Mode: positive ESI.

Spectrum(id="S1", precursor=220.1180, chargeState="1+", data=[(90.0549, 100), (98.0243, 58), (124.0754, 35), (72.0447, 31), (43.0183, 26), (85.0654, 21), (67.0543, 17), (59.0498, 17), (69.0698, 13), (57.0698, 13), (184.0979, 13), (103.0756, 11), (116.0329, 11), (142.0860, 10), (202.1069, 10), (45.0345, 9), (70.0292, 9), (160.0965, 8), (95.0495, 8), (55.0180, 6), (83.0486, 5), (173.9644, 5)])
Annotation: pantothenic acid, C9H17NO5, [M+H]+, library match (level 2). SMILES C(O)(C(=O)NCCC(=O)O)C(C)(C)CO.

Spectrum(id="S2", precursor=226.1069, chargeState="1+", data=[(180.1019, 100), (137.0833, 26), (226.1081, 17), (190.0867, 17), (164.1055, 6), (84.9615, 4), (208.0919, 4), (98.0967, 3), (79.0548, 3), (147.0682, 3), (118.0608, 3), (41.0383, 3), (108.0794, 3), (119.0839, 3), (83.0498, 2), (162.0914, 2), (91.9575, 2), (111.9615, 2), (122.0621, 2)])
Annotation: C11H16NO4+; most likely C11H15NO4 as [M+H]+. No structure assigned. (p = 0.83).

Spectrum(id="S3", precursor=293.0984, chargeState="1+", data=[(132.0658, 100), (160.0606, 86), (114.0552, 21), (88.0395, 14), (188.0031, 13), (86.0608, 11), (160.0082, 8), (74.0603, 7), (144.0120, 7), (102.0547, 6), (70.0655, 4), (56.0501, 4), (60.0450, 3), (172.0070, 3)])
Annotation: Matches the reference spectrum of EDTA. Formula C10H16N2O8, ion [M+H]+, structure O=C(O)CN(CCN(CC(=O)O)CC(=O)O)CC(=O)O.

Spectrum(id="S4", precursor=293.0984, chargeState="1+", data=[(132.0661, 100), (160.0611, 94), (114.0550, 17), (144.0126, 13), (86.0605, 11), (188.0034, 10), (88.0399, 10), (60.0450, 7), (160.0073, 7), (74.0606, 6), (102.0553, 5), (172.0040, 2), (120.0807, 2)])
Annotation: Level 2: EDTA | C10H16N2O8 | [M+H]+ | O=C(O)CN(CCN(CC(=O)O)CC(=O)O)CC(=O)O Isomers are not excluded.

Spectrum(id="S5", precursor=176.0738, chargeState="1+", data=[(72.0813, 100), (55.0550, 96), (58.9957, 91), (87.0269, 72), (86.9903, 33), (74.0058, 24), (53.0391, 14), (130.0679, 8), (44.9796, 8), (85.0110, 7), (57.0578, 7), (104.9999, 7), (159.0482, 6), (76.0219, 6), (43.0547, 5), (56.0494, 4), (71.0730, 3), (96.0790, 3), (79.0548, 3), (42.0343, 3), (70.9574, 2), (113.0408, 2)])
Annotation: C7H14NO2S+; most likely C7H13NO2S as [M+H]+. No structure assigned. (p = 1.00).
Chance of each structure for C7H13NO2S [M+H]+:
  2-propan-2-yl-1,3-thiazolidine-4-carboxylic acid, CC(C)C1NC(C(=O)O)CS1: 30%
  5,6-dimethylthiomorpholine-3-carboxylic acid, CC1NC(C(=O)O)CSC1C: 10%
  CC1(C)CNC(C(=O)O)CS1 (in silico): 6%
  2-propyl-1,3-thiazolidine-4-carboxylic acid, CCCC1NC(C(=O)O)CS1: 3%
  none of these: 51%

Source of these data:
Sample origin: Homo sapiens
Instrument: 6545 Q-TOF LC/MS
Sample metadata: dose: 30 uL injection
Data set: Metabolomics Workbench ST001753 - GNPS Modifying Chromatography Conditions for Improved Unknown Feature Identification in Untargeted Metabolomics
